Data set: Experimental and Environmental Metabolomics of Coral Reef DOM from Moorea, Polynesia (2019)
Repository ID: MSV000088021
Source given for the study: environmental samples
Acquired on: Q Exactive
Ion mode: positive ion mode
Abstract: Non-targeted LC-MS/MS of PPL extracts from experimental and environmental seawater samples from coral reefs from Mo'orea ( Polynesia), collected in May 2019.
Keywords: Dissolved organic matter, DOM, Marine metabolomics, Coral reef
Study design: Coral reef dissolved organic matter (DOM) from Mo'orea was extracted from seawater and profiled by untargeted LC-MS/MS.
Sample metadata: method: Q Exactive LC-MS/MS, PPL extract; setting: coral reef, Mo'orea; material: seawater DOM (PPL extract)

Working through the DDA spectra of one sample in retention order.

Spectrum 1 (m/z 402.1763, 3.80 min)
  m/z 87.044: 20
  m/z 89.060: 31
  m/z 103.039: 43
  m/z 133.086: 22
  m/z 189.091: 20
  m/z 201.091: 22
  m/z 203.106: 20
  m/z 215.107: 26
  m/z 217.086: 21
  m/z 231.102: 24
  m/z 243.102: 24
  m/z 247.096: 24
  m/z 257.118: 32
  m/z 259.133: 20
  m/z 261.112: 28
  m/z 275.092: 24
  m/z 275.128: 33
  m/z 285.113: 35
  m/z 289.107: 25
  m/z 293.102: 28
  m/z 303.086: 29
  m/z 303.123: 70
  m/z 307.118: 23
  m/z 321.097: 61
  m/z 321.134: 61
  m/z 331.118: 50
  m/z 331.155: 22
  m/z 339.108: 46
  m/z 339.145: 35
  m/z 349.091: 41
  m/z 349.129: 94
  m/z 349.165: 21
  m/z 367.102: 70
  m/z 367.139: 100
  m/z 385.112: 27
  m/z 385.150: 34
Ion C18H28NO9+, likely [M+NH4]+ of C18H24O9; structure open.
Annotated peaks: 87.044: C4H7O2+; 89.060: C4H9O2+; 103.039: C4H7O3+; 133.086: C6H13O3+; 189.091: C12H13O2+; 201.091: C13H13O2+; 203.106: C13H15O2+; 215.107: C14H15O2+; 217.086: C13H13O3+; 243.102: C15H15O3+; 257.118: C16H17O3+; 259.133: C16H19O3+; 261.112: C15H17O4+; 275.092: C15H15O5+; 275.128: C16H19O4+; 285.113: C17H17O4+; 289.107: C16H17O5+; 293.102: C15H17O6+; 303.086: C16H15O6+; 303.123: C17H19O5+; 307.118: C16H19O6+; 321.097: C16H17O7+; 321.134: C17H21O6+; 331.118: C18H19O6+; 339.108: C16H19O8+; 339.145: C17H23O7+; 349.129: C18H21O7+; 367.139: C18H23O8+; 385.150: C18H25O9+

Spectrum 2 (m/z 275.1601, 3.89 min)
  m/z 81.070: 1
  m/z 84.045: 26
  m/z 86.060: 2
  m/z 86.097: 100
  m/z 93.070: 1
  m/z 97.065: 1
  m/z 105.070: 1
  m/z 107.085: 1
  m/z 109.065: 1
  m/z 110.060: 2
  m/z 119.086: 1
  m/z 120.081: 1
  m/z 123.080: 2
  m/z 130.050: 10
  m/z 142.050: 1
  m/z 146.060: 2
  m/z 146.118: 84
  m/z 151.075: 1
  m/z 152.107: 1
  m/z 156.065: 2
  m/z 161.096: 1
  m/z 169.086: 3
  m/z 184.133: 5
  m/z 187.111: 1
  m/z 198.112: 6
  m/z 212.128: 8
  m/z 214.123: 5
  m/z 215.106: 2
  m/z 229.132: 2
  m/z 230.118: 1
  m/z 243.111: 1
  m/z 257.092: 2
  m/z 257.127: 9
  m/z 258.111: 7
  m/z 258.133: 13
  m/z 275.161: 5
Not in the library, but it fragments like gamma-Glutamylleucine (CC(C)CC(NC(=O)CCC(N)C(=O)O)C(=O)O) offset by +14.0157 = +CH2. Formula C12H22N2O5, [M+H]+. Likely change: one more CH2 (methylated form or homolog). The scaffold is a hypothesis.
Annotated peaks: 84.045: C4H6NO+; 86.060: C4H8NO+; 86.097: C5H12N+; 130.050: C5H8NO3+; 142.050: C6H8NO3+; 146.118: C7H16NO2+; 152.107: C9H14NO+; 156.065: C7H10NO3+; 169.086: C9H13O3+; 184.133: C10H18NO2+; 198.112: C10H16NO3+; 212.128: C11H18NO3+; 258.133: C12H20NO5+; 275.161: precursor

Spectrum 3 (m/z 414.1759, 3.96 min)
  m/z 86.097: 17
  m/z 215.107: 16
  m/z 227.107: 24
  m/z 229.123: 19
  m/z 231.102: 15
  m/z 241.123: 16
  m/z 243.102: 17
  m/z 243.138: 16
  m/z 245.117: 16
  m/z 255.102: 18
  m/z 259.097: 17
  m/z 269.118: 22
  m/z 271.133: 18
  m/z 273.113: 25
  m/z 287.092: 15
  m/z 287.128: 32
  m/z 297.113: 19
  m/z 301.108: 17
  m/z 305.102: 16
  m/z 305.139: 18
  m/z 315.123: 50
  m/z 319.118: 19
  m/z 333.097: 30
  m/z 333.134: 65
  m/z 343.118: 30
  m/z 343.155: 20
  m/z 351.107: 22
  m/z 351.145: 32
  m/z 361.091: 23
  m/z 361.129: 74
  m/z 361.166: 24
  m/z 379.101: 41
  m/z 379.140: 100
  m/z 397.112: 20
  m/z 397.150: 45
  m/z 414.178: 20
Ion C19H28NO9+, likely [M+NH4]+ of C19H24O9; structure open.
Annotated peaks: 215.107: C14H15O2+; 227.107: C15H15O2+; 229.123: C15H17O2+; 231.102: C14H15O3+; 241.123: C16H17O2+; 243.138: C16H19O2+; 245.117: C15H17O3+; 255.102: C16H15O3+; 269.118: C17H17O3+; 271.133: C17H19O3+; 273.113: C16H17O4+; 287.092: C16H15O5+; 287.128: C17H19O4+; 297.113: C18H17O4+; 301.108: C17H17O5+; 305.102: C16H17O6+; 305.139: C17H21O5+; 315.123: C18H19O5+; 319.118: C17H19O6+; 333.097: C17H17O7+; 333.134: C18H21O6+; 343.118: C19H19O6+; 351.107: C17H19O8+; 361.129: C19H21O7+; 379.140: C19H23O8+; 397.150: C19H25O9+; 414.178: precursor

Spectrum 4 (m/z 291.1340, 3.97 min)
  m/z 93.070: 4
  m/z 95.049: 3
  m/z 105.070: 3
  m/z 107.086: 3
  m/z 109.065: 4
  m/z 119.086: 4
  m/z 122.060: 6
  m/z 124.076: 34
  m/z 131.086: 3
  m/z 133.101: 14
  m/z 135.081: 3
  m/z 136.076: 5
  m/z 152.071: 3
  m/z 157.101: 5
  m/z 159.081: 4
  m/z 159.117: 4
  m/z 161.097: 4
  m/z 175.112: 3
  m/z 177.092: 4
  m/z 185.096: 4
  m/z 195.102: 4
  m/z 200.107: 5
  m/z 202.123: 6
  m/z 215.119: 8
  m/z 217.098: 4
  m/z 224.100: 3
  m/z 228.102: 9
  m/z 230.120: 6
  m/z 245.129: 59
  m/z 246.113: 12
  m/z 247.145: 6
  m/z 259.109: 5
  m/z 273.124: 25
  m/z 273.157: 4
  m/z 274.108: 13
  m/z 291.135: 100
The ion is C15H19N2O4+.
Annotated peaks: 93.070: C7H9+; 95.049: C6H7O+; 105.070: C8H9+; 107.086: C8H11+; 109.065: C7H9O+; 119.086: C9H11+; 122.060: C7H8NO+; 124.076: C7H10NO+; 131.086: C10H11+; 133.101: C10H13+; 135.081: C9H11O+; 136.076: C8H10NO+; 152.071: C8H10NO2+; 157.101: C12H13+; 159.081: C11H11O+; 159.117: C12H15+; 161.097: C11H13O+; 175.112: C12H15O+; 177.092: C11H13O2+; 185.096: C13H13O+; 195.102: C11H15O3+; 200.107: C13H14NO+; 202.123: C13H16NO+; 215.119: C13H15N2O+; 217.098: C12H13N2O2+; 228.102: C14H14NO2+; 245.129: C14H17N2O2+; 246.113: C14H16NO3+; 247.145: C14H19N2O2+; 273.124: C15H17N2O3+; 274.108: C15H16NO4+; 291.135: precursor

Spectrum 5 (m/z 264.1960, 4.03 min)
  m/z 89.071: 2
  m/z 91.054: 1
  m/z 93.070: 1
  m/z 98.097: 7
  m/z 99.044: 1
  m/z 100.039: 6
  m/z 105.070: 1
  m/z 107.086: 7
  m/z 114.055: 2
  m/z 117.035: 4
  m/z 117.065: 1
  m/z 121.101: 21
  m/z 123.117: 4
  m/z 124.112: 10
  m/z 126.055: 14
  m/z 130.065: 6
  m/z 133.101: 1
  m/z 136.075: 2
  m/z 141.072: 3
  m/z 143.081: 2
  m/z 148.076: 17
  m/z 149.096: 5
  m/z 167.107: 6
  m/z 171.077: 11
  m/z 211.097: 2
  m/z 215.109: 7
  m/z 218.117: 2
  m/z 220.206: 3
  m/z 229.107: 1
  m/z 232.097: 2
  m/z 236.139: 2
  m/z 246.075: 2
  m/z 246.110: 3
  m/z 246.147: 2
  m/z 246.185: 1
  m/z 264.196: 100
Ion formula probably C16H26NO2+.
Annotated peaks: 91.054: C7H7+; 93.070: C7H9+; 98.097: C6H12N+; 99.044: C5H7O2+; 100.039: C4H6NO2+; 105.070: C8H9+; 107.086: C8H11+; 114.055: C5H8NO2+; 121.101: C9H13+; 123.117: C9H15+; 124.112: C8H14N+; 126.055: C6H8NO2+; 130.065: C9H8N+; 133.101: C10H13+; 136.075: C8H10NO+; 148.076: C9H10NO+; 149.096: C10H13O+; 167.107: C10H15O2+; 220.206: C15H26N+; 246.185: C16H24NO+; 264.196: precursor

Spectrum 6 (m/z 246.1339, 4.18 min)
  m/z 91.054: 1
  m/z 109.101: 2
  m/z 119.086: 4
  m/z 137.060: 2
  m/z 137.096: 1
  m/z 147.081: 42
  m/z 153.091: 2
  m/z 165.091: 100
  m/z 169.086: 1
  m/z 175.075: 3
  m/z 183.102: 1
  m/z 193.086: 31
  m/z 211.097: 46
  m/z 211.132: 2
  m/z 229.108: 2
Ion C11H20NO5+, likely [M+NH4]+ of C11H16O5; structure open.
Annotated peaks: 147.081: C10H11O+; 165.091: C10H13O2+; 193.086: C11H13O3+; 211.097: C11H15O4+

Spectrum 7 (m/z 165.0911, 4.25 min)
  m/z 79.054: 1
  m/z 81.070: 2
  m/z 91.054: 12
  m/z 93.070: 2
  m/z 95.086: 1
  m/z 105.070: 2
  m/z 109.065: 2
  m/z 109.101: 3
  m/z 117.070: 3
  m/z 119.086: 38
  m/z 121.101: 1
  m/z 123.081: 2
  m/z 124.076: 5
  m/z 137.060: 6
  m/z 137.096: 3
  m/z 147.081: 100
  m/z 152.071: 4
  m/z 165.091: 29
The ion is C10H13O2+.
Annotated peaks: 91.054: C7H7+; 119.086: C9H11+; 137.060: C8H9O2+; 147.081: C10H11O+; 165.091: precursor

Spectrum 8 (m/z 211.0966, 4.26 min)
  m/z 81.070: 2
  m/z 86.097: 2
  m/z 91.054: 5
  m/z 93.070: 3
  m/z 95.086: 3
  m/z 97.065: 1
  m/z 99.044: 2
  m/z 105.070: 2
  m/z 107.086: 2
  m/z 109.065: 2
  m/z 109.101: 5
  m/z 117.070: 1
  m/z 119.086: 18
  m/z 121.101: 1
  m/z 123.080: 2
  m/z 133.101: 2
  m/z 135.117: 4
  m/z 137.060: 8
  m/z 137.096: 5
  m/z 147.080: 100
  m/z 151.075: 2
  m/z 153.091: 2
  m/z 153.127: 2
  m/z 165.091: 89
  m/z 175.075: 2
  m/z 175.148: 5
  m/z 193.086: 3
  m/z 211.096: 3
The ion is C11H15O4+.
Annotated peaks: 91.054: C7H7+; 109.101: C8H13+; 119.086: C9H11+; 137.060: C8H9O2+; 137.096: C9H13O+; 147.080: C10H11O+; 165.091: C10H13O2+; 211.096: precursor
